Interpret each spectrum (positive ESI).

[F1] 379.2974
- 379.297   100 [C22H39N2O3+ precursor]
- 344.260   39 [C22H34NO2+]
- 362.273   35 [C22H36NO3+]
- 361.284   24 [C22H37N2O2+]
- 72.082   19 [C4H10N+]
- 95.087   17 [C7H11+]
- 161.134   16 [C12H17+]
- 119.086   16 [C9H11+]
- 245.192   15 [C17H25O+]
- 145.102   14 [C11H13+]
What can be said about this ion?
Best ion formula, uncertain: C22H39N2O3+. Estimated probability 0.82. It comes off at 292 s.

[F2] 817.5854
- 355.265   100 [C24H35O2+]
- 373.276   59 [C24H37O3+]
- 356.268   27
- 374.279   16
- 337.255   11 [C24H33O+]
- 159.118   5 [C12H15+]
- 357.272   3
- 391.286   3
- 338.258   3
- 161.133   3
What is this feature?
Composition C48H81O10+; not identified further. Likely class: Steroids and steroid derivatives. Estimated probability 1.00. It comes off at 297 s.
Candidates for C24H40O5 [2M+H]+, with the chance of each: cholic acid, CC(CCC(=O)O)C1CCC2C3C(O)CC4CC(O)CCC4(C)C3CC(O)C12C 0.30; other 0.70

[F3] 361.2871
- 344.260   100 [C22H34NO2+]
- 147.081   87 [C10H11O+]
- 163.076   78 [C10H11O2+]
- 151.076   66 [C9H11O2+]
- 175.077   54 [C11H11O2+]
- 161.098   46 [C11H13O+]
- 157.102   46 [C12H13+]
- 245.192   45 [C17H25O+]
- 171.119   42
- 175.113   41 [C12H15O+]
Best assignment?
Composition C22H37N2O2+; not identified further. Estimated probability 0.96. It comes off at 300 s.

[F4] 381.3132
- 346.276   100 [C22H36NO2+]
- 363.303   79 [C22H39N2O2+]
- 151.077   51 [C9H11O2+]
- 163.077   50 [C10H11O2+]
- 292.229   37 [C18H30NO2+]
- 275.203   32
- 135.081   20 [C9H11O+]
- 257.192   19
- 247.208   19 [C17H27O+]
- 364.305   19
Annotation?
Best ion formula, uncertain: C22H41N2O3+. Estimated probability 0.55. It comes off at 312 s.

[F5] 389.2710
- 353.249   100 [C24H33O2+]
- 335.238   82 [C24H31O+]
- 147.118   75 [C11H15+]
- 159.119   73 [C12H15+]
- 355.264   68
- 145.102   65 [C11H13+]
- 133.102   63 [C10H13+]
- 135.118   50 [C10H15+]
- 107.086   45 [C8H11+]
- 161.134   42 [C12H17+]
Which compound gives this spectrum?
Composition C24H37O4+; not identified further. Likely class: Steroids and steroid derivatives. Estimated probability 1.00. It comes off at 312 s.

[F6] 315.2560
- 95.087   100 [C7H11+]
- 109.102   74 [C8H13+]
- 81.071   71 [C6H9+]
- 121.103   53 [C9H13+]
- 93.071   45 [C7H9+]
- 135.118   41 [C10H15+]
- 261.224   37 [C18H29O+]
- 279.234   36 [C18H31O2+]
- 107.087   35 [C8H11+]
- 123.118   29 [C9H15+]
Which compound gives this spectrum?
Likely formula C18H34O4 ([M+H]+, ion C18H35O4+). Estimated probability 0.90. It comes off at 341 s.
Candidates for C18H34O4 [M+H]+, with the chance of each: 18-hydroxy-(9,10)-epoxy-octadecanoate, O=C(O)CCCCCCCC1OC1CCCCCCCCO 0.11; other 0.89

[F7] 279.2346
- 81.071   100 [C6H9+]
- 95.087   94 [C7H11+]
- 109.103   49 [C8H13+]
- 135.118   46 [C10H15+]
- 93.071   45 [C7H9+]
- 107.087   44 [C8H11+]
- 121.103   39 [C9H13+]
- 105.071   34 [C8H9+]
- 79.055   29 [C6H7+]
- 131.087   27 [C10H11+]
What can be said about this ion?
Lipid FA 18:3 (C18H30O2, [M+H]+), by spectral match. Double-bond position and branching are not determined. Compound class: fatty acid. Possibly an in-source product of F6. It comes off at 341 s.

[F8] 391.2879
- 147.119   100 [C11H15+]
- 325.256   82
- 145.103   65 [C11H13+]
- 309.261   42 [C23H33+]
- 213.167   39
- 199.150   39 [C15H19+]
- 353.250   29
- 355.267   26 [C24H35O2+]
- 161.135   24
- 159.119   24 [C12H15+]
Annotation?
C24H38O4, [M+H]+: 12-Ketolithocholic acid or an isomer (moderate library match). CC(CCC(=O)O)C1CCC2C3CCC4CC(O)CCC4(C)C3CC(=O)C12C. Class: Lipids and lipid-like molecules / Steroids and steroid derivatives. It comes off at 349 s.

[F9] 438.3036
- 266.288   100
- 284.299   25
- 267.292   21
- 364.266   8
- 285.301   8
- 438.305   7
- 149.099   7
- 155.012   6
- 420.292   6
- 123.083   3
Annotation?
No confident match or formula. It comes off at 401 s.

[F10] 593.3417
- 301.159   100 [C22H21O+]
- 180.105   38
- 302.163   19
- 181.108   5
- 303.171   4 [C17H23N2O3+]
- 466.241   2
Which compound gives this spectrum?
Composition C33H45N4O6+; not identified further. Likely class: Tetrapyrroles and derivatives. Estimated probability 1.00. It comes off at 406 s.

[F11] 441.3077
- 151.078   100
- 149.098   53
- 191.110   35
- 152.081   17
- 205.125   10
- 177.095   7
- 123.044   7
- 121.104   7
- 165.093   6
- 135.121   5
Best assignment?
Unassigned. It comes off at 465 s.

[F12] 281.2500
- 95.086   100 [C7H11+]
- 81.071   54 [C6H9+]
- 133.102   52 [C10H13+]
- 109.102   49 [C8H13+]
- 97.102   44 [C7H13+]
- 147.118   42 [C11H15+]
- 83.087   40 [C6H11+]
- 119.086   39 [C9H11+]
- 93.071   38 [C7H9+]
- 121.103   36 [C9H13+]
Annotation?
Composition C18H33O2+; not identified further. Likely class: Fatty Acyls. Estimated probability 1.00. It comes off at 482 s.

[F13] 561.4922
- 263.240   100 [C18H31O+]
- 245.229   82 [C18H29+]
- 561.492   64 [C36H65O4+ precursor]
- 97.102   60 [C7H13+]
- 109.102   56 [C8H13+]
- 95.087   51 [C7H11+]
- 147.118   47 [C11H15+]
- 161.133   46 [C12H17+]
- 133.102   45 [C10H13+]
- 123.043   44
Annotation?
Composition C36H65O4+; not identified further. Likely class: Fatty Acyls. Estimated probability 1.00. It comes off at 483 s.

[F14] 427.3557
- 165.091   100 [C10H13O2+]
- 166.094   20
- 123.041   16
- 177.091   16 [C11H13O2+]
- 191.105   14
- 163.111   13 [C11H15O+]
- 205.122   13 [C13H17O2+]
- 149.096   12 [C10H13O+]
- 181.082   11
- 109.101   10 [C8H13+]
Annotation?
Composition C29H47O2+; not identified further. Likely class: Prenol lipids. Estimated probability 0.94. It comes off at 493 s.
Candidates for C29H46O2 [M+H]+, with the chance of each: CC(C)=CCCC(C)=CCCC(C)CCCC1(C)CCc2c(C)c(O)c(C)c(C)c2O1 0.48; other 0.52

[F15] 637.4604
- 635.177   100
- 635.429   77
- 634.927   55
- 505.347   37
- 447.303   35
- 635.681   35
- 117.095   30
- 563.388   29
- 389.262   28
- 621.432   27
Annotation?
No confident match or formula. It comes off at 596 s.

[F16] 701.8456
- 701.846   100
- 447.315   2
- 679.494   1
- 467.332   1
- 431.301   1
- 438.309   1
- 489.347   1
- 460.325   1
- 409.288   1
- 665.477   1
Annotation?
Not annotated. It comes off at 645 s.

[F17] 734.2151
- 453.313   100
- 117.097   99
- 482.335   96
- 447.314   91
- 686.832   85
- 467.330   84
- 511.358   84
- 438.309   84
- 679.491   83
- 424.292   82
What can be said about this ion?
Not annotated. It comes off at 652 s.

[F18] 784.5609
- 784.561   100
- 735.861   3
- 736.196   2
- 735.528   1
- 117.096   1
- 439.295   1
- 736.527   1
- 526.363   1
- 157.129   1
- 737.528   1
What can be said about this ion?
No annotation. It comes off at 656 s.

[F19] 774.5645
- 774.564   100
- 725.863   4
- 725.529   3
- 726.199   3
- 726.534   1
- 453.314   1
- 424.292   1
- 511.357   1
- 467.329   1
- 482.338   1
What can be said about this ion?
No confident match or formula. It comes off at 678 s.

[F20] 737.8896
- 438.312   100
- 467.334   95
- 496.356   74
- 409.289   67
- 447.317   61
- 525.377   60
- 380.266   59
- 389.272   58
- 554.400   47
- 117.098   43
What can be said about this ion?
Unassigned. It comes off at 689 s.

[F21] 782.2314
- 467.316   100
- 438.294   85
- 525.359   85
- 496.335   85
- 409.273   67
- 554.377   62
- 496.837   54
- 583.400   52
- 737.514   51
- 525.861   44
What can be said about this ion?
Not annotated. It comes off at 725 s.

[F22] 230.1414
- 230.141   100 [C12H16N5+ precursor]
- 124.088   80 [C6H10N3+]
- 148.088   61 [C8H10N3+]
- 107.062   32 [C6H7N2+]
- 149.083   22 [C7H9N4+]
- 118.968   20
- 189.114   14 [C10H13N4+]
- 128.964   9
- 172.088   9 [C10H10N3+]
- 125.093   6
What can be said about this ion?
Composition C12H16N5+; not identified further. Likely class: Diazines. Estimated probability 1.00. It comes off at 734 s.

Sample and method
Organism or sample type: Mus musculus
Acquired on: maXis
Preparation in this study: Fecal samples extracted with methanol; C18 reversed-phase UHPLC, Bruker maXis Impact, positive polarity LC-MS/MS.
Sample metadata: method: C18 RP-UHPLC, positive mode, maXis Impact; extract: methanol; material: feces
Data set: SEED Mouse Fecal
Repository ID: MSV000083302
